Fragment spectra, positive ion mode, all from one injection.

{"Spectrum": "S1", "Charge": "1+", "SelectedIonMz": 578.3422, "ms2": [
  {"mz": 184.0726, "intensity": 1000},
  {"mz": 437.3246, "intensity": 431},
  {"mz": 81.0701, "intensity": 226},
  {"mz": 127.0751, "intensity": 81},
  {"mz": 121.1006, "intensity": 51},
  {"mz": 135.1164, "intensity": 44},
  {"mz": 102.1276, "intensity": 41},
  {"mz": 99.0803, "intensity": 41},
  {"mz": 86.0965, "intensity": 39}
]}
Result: The ion is C28H53NO9P+. Class: Glycerophospholipids. Estimated probability 0.94. RT = 1432 s.
Peaks: 437.3246: C26H45O5+ loss of C2H8NO4P | 184.0726: C5H15NO4P+ | 135.1164: C10H15+ | 127.0751: C7H11O2+ | 121.1006: C9H13+ | 102.1276: C6H16N+ | 99.0803: C6H11O+ | 81.0701: C6H9+

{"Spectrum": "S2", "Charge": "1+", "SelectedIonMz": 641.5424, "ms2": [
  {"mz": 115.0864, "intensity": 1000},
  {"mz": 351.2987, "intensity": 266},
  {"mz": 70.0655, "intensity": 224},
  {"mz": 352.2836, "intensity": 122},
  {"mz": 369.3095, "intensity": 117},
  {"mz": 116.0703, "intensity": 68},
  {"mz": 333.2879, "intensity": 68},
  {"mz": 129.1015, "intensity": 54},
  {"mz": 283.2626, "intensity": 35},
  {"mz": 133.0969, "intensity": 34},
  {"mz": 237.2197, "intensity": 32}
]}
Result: Likely formula C37H72N2O6 ([M+H]+, ion C37H73N2O6+). Class: Carboxylic acids and derivatives. Estimated probability 0.94. RT = 1435 s.
Peaks: 369.3095: C21H41N2O3+ | 352.2836: C21H38NO3+ | 351.2987: C21H39N2O2+ | 129.1015: C6H13N2O+ | 116.0703: C5H10NO2+ | 115.0864: C5H11N2O+ | 70.0655: C4H8N+
Possible structures for C37H72N2O6 [M+H]+ (probability): CCCCCCCCCCCCCC(O)CC(=O)OC(CCCCCCCCCCCCC)CC(=O)NC(CCCN)C(=O)O (in silico): 12% | CC(C)CCCCCCCCCCC(O)CC(=O)OC(CCCCCCCCCCC(C)C)CC(=O)NC(CCCN)C(=O)O (in silico): 5% | not listed: 83%

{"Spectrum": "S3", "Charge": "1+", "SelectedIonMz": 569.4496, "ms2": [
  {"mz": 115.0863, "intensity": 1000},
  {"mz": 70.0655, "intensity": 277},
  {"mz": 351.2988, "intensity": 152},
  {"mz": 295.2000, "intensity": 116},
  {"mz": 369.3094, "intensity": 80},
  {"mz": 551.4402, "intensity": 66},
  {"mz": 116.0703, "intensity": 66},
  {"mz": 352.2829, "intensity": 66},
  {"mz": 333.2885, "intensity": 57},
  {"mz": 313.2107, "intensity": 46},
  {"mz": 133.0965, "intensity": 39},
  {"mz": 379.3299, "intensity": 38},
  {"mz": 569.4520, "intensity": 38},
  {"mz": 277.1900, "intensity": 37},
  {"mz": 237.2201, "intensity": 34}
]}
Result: Likely formula C32H60N2O6 ([M+H]+, ion C32H61N2O6+). Class: Carboxylic acids and derivatives. Estimated probability 0.77. RT = 1437 s.
Peaks: 569.4520: C32H61N2O6+ precursor | 551.4402: C32H59N2O5+ loss of H2O | 369.3094: C21H41N2O3+ | 352.2829: C21H38NO3+ | 351.2988: C21H39N2O2+ | 333.2885: C21H37N2O+ | 313.2107: C16H29N2O4+ | 295.2000: C16H27N2O3+ | 116.0703: C5H10NO2+ | 115.0863: C5H11N2O+ | 70.0655: C4H8N+

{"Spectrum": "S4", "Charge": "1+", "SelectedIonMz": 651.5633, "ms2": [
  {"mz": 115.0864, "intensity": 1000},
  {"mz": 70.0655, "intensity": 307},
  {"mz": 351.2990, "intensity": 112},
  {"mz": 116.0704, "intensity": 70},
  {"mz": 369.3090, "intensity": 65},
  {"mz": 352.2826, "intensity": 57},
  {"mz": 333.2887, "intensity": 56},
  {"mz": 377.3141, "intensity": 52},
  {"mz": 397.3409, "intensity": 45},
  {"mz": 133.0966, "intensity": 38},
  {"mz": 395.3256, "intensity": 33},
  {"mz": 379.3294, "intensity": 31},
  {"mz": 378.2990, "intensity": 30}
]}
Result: Likely formula C39H74N2O5 ([M+H]+, ion C39H75N2O5+). Class: Carboxylic acids and derivatives. Estimated probability 0.96. RT = 1439 s.
Peaks: 397.3409: C23H45N2O3+ | 351.2990: C21H39N2O2+ | 333.2887: C21H37N2O+ | 116.0704: C5H10NO2+ | 115.0864: C5H11N2O+ | 70.0655: C4H8N+
Possible structures for C39H74N2O5 [M+H]+ (probability): CCCCCCCCC=CCCCCCCCC(=O)OC(CCCCCCCCCCCCC)CC(=O)NC(CCCN)C(=O)O (in silico): 9% | CCCCCCCCC=CCCCCCCCC(=O)OC(CCCCCCCC)CCCCCCC(=O)NC(CCCN)C(=O)O: 7% | not listed: 84%

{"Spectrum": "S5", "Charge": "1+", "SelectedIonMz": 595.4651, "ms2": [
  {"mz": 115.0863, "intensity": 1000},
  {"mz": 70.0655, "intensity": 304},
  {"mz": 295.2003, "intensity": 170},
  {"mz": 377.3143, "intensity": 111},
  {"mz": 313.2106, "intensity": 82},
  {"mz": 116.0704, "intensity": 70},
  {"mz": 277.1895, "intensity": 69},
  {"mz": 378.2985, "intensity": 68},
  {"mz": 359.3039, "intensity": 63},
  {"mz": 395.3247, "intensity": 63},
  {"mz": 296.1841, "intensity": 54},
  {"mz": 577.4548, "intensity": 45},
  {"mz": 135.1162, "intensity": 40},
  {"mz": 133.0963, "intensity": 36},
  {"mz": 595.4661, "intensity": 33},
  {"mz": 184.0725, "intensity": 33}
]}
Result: Likely formula C34H62N2O6 ([M+H]+, ion C34H63N2O6+). Estimated probability 0.86. RT = 1439 s.
Peaks: 595.4661: C34H63N2O6+ precursor | 577.4548: C34H61N2O5+ loss of H2O | 395.3247: C23H43N2O3+ | 378.2985: C23H40NO3+ | 377.3143: C23H41N2O2+ | 359.3039: C23H39N2O+ | 313.2106: C16H29N2O4+ | 296.1841: C16H26NO4+ | 295.2003: C16H27N2O3+ | 135.1162: C10H15+ | 116.0704: C5H10NO2+ | 115.0863: C5H11N2O+ | 70.0655: C4H8N+

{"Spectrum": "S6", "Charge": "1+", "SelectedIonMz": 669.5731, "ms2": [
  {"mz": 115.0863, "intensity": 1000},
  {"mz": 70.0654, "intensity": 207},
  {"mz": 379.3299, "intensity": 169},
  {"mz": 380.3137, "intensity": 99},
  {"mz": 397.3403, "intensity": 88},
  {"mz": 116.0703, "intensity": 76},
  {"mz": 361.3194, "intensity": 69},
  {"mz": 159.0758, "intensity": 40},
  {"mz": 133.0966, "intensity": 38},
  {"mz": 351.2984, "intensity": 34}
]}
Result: Likely formula C39H76N2O6 ([M+H]+, ion C39H77N2O6+). Class: Carboxylic acids and derivatives. Estimated probability 0.98. RT = 1443 s.
Peaks: 397.3403: C23H45N2O3+ | 379.3299: C23H43N2O2+ | 361.3194: C23H41N2O+ | 159.0758: C6H11N2O3+ | 116.0703: C5H10NO2+ | 115.0863: C5H11N2O+ | 70.0654: C4H8N+

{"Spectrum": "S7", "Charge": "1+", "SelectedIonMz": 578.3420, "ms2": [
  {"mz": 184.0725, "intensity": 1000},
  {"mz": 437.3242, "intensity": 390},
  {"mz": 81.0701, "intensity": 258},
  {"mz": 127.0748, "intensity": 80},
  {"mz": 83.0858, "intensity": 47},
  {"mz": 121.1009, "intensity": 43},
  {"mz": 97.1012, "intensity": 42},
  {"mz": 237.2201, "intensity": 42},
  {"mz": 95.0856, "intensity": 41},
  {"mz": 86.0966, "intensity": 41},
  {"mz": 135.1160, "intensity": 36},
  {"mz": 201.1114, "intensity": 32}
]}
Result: The ion is C28H53NO9P+. Class: Glycerophospholipids. Estimated probability 0.94. RT = 1443 s.
Peaks: 437.3242: C26H45O5+ loss of C2H8NO4P | 237.2201: C16H29O+ | 184.0725: C5H15NO4P+ | 127.0748: C7H11O2+ | 121.1009: C9H13+ | 97.1012: C7H13+ | 95.0856: C7H11+ | 86.0966: C5H12N+ | 83.0858: C6H11+ | 81.0701: C6H9+

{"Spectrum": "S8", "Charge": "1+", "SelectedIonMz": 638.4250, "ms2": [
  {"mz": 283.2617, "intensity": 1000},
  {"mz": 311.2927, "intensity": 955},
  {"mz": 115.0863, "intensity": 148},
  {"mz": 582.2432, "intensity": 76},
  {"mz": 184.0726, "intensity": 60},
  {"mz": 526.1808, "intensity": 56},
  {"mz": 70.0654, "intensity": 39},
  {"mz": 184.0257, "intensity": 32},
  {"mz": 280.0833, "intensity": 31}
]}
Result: No confident match or formula. RT = 1444 s

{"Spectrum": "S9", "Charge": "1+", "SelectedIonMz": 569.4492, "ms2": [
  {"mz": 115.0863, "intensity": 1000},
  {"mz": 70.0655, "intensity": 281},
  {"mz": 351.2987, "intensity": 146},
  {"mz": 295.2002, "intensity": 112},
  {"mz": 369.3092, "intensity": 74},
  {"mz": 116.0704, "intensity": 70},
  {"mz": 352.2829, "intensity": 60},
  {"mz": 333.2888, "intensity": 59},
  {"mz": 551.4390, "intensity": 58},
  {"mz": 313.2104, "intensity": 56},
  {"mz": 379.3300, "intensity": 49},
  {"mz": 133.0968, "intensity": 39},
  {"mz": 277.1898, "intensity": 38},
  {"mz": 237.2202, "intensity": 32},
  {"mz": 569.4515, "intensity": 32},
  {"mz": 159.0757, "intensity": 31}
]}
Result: Likely formula C32H60N2O6 ([M+H]+, ion C32H61N2O6+). Class: Carboxylic acids and derivatives. Estimated probability 0.77. RT = 1447 s.
Peaks: 569.4515: C32H61N2O6+ precursor | 551.4390: C32H59N2O5+ loss of H2O | 379.3300: C23H43N2O2+ loss of C9H18O4 | 369.3092: C21H41N2O3+ | 352.2829: C21H38NO3+ | 351.2987: C21H39N2O2+ | 333.2888: C21H37N2O+ | 295.2002: C16H27N2O3+ | 116.0704: C5H10NO2+ | 115.0863: C5H11N2O+ | 70.0655: C4H8N+

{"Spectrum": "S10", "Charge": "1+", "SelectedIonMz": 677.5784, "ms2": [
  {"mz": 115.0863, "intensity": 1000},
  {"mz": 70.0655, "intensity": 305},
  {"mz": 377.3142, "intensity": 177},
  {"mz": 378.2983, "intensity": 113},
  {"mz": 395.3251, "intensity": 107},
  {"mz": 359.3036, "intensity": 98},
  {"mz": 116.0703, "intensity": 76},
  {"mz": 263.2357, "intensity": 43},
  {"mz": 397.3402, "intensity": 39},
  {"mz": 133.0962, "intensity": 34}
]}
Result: Likely formula C41H76N2O5 ([M+H]+, ion C41H77N2O5+). Class: Carboxylic acids and derivatives. Estimated probability 0.90. RT = 1448 s.
Peaks: 395.3251: C23H43N2O3+ | 378.2983: C23H40NO3+ | 377.3142: C23H41N2O2+ | 263.2357: C18H31O+ | 116.0703: C5H10NO2+ | 115.0863: C5H11N2O+ | 70.0655: C4H8N+
Possible structures for C41H76N2O5 [M+H]+ (probability): CCCCCCCCC=CCCCCCCCC(=O)OC(C=CCCCCCCCC)CCCCCCC(=O)NC(CCCN)C(=O)O: 6% | CCCCCCCCC=CCCCCCCCC(=O)OC(CCCCCC=CCCCCCCCC)CC(=O)NC(CCCN)C(=O)O (in silico): 5% | not listed: 89%

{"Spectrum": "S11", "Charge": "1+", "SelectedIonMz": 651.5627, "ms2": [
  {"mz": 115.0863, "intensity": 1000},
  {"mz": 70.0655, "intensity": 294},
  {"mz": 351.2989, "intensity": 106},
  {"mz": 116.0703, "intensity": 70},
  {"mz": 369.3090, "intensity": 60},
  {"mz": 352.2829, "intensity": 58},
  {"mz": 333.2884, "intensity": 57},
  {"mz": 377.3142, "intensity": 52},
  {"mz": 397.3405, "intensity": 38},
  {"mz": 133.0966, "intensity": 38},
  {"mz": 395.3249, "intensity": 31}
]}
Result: Likely formula C39H74N2O5 ([M+H]+, ion C39H75N2O5+). Estimated probability 0.96. RT = 1449 s.
Peaks: 377.3142: C23H41N2O2+ | 352.2829: C21H38NO3+ | 351.2989: C21H39N2O2+ | 333.2884: C21H37N2O+ | 116.0703: C5H10NO2+ | 115.0863: C5H11N2O+ | 70.0655: C4H8N+
Possible structures for C39H74N2O5 [M+H]+ (probability): CCCCCCCCC=CCCCCCCCC(=O)OC(CCCCCCCCCCCCC)CC(=O)NC(CCCN)C(=O)O (in silico): 9% | CCCCCCCCC=CCCCCCCCC(=O)OC(CCCCCCCC)CCCCCCC(=O)NC(CCCN)C(=O)O: 7% | not listed: 84%

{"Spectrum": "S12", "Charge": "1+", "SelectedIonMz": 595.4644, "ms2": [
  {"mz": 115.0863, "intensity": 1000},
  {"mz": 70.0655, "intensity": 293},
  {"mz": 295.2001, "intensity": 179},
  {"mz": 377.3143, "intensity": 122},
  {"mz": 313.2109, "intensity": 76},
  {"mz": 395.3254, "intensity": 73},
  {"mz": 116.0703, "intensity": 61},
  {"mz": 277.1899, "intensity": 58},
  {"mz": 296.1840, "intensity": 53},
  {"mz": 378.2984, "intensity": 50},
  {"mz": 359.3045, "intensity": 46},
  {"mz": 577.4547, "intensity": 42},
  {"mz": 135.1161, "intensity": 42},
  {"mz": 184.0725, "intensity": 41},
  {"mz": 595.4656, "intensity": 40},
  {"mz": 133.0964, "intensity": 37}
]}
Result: Likely formula C34H62N2O6 ([M+H]+, ion C34H63N2O6+). Estimated probability 0.86. RT = 1450 s.
Peaks: 595.4656: C34H63N2O6+ precursor | 577.4547: C34H61N2O5+ loss of H2O | 395.3254: C23H43N2O3+ | 378.2984: C23H40NO3+ | 377.3143: C23H41N2O2+ | 359.3045: C23H39N2O+ | 313.2109: C16H29N2O4+ | 295.2001: C16H27N2O3+ | 277.1899: C16H25N2O2+ | 135.1161: C10H15+ | 116.0703: C5H10NO2+ | 115.0863: C5H11N2O+ | 70.0655: C4H8N+

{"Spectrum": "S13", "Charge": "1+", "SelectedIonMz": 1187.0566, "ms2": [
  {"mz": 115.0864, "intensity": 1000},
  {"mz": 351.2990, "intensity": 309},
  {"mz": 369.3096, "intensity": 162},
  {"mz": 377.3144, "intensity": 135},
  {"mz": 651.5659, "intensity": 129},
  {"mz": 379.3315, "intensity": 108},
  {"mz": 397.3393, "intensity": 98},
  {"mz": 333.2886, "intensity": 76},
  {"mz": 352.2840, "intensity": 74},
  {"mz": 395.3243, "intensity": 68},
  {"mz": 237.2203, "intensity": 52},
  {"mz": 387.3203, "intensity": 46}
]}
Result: Unknown. RT = 1451 s

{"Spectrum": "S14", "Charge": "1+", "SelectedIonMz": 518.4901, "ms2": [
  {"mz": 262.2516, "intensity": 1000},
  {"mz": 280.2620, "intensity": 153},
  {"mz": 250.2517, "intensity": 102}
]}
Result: The ion is C34H64NO2+. Estimated probability 1.00. RT = 1452 s.
Peaks: 280.2620: C18H34NO+ | 262.2516: C18H32N+ | 250.2517: C17H32N+

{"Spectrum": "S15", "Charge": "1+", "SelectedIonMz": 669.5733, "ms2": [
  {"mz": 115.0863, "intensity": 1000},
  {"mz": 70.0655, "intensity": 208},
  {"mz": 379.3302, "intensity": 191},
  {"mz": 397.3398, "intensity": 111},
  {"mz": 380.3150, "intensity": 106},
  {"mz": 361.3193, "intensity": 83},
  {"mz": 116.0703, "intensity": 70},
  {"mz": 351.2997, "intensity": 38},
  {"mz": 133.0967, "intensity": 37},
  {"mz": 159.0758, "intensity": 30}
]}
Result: Likely formula C39H76N2O6 ([M+H]+, ion C39H77N2O6+). Class: Carboxylic acids and derivatives. Estimated probability 0.98. RT = 1454 s.
Peaks: 380.3150: C23H42NO3+ | 379.3302: C23H43N2O2+ | 116.0703: C5H10NO2+ | 115.0863: C5H11N2O+ | 70.0655: C4H8N+

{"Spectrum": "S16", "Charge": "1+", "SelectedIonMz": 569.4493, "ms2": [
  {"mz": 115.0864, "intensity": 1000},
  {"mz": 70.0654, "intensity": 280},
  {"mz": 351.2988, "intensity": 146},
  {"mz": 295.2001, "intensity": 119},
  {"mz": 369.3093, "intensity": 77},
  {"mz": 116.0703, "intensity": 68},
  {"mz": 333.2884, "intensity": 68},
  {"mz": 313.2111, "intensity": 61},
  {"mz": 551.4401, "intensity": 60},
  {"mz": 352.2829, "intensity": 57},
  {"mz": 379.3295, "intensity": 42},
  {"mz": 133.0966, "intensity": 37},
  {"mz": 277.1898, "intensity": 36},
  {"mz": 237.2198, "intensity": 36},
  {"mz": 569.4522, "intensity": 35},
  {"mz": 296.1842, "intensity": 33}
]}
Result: Likely formula C32H60N2O6 ([M+H]+, ion C32H61N2O6+). Estimated probability 0.77. RT = 1458 s.
Peaks: 569.4522: C32H61N2O6+ precursor | 551.4401: C32H59N2O5+ loss of H2O | 369.3093: C21H41N2O3+ | 352.2829: C21H38NO3+ | 351.2988: C21H39N2O2+ | 333.2884: C21H37N2O+ | 313.2111: C16H29N2O4+ | 295.2001: C16H27N2O3+ | 116.0703: C5H10NO2+ | 115.0864: C5H11N2O+ | 70.0654: C4H8N+

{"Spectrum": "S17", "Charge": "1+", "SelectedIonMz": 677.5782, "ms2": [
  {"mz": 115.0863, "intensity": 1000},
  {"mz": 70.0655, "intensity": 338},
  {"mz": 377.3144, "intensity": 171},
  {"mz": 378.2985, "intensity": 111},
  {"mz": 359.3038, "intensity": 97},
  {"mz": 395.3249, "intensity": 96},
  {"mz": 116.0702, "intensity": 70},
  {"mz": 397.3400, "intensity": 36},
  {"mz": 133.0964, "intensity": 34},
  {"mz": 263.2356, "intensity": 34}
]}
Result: Likely formula C41H76N2O5 ([M+H]+, ion C41H77N2O5+). Class: Carboxylic acids and derivatives. Estimated probability 0.90. RT = 1459 s.
Peaks: 395.3249: C23H43N2O3+ | 378.2985: C23H40NO3+ | 377.3144: C23H41N2O2+ | 359.3038: C23H39N2O+ | 116.0702: C5H10NO2+ | 115.0863: C5H11N2O+ | 70.0655: C4H8N+
Possible structures for C41H76N2O5 [M+H]+ (probability): CCCCCCCCC=CCCCCCCCC(=O)OC(C=CCCCCCCCC)CCCCCCC(=O)NC(CCCN)C(=O)O: 6% | CCCCCCCCC=CCCCCCCCC(=O)OC(CCCCCC=CCCCCCCCC)CC(=O)NC(CCCN)C(=O)O (in silico): 5% | not listed: 89%

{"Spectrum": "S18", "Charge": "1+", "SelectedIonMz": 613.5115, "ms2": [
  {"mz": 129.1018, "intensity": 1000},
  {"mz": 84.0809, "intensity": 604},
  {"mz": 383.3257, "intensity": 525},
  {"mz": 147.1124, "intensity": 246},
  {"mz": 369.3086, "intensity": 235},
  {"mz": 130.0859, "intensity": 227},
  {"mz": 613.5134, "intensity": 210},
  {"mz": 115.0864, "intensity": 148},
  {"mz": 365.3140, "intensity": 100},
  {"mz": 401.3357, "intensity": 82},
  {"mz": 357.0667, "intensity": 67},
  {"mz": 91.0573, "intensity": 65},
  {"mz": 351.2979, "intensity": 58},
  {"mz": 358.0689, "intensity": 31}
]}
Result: Likely formula C35H68N2O6 ([M+H]+, ion C35H69N2O6+). Class: Carboxylic acids and derivatives. Estimated probability 0.90. RT = 1459 s.
Peaks: 613.5134: C35H69N2O6+ precursor | 401.3357: C22H45N2O4+ | 383.3257: C22H43N2O3+ | 147.1124: C6H15N2O2+ | 130.0859: C6H12NO2+ | 129.1018: C6H13N2O+ | 115.0864: C5H11N2O+ | 84.0809: C5H10N+

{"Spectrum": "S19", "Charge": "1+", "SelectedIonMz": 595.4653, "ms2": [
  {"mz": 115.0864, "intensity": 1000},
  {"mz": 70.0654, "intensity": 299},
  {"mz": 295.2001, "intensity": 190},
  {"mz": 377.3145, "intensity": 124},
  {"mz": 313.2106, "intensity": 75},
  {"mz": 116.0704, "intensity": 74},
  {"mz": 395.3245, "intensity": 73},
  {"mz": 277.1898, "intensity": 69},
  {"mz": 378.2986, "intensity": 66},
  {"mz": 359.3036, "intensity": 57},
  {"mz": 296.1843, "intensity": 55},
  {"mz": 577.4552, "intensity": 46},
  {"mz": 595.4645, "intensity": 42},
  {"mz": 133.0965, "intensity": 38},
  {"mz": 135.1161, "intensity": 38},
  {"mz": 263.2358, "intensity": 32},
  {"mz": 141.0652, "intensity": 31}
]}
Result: Likely formula C34H62N2O6 ([M+H]+, ion C34H63N2O6+). Estimated probability 0.86. RT = 1460 s.
Peaks: 595.4645: C34H63N2O6+ precursor | 577.4552: C34H61N2O5+ loss of H2O | 378.2986: C23H40NO3+ | 377.3145: C23H41N2O2+ | 313.2106: C16H29N2O4+ | 296.1843: C16H26NO4+ | 295.2001: C16H27N2O3+ | 277.1898: C16H25N2O2+ | 116.0704: C5H10NO2+ | 115.0864: C5H11N2O+ | 70.0654: C4H8N+

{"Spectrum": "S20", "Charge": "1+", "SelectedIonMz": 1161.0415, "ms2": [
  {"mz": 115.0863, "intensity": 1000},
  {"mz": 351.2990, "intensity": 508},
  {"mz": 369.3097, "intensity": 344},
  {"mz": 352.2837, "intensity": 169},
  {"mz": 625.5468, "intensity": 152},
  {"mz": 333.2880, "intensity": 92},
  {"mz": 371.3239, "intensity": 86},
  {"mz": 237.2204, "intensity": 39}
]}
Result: Unassigned. RT = 1461 s

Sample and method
Species: Polaribacter porphyrae
Acquired on: Q Exactive Plus
Study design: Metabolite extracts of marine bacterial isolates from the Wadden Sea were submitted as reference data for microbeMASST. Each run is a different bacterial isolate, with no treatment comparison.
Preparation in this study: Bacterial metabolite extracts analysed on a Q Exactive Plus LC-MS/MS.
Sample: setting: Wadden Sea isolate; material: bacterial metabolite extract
Dataset: microbeMASST submission MPI Bremen
Accession: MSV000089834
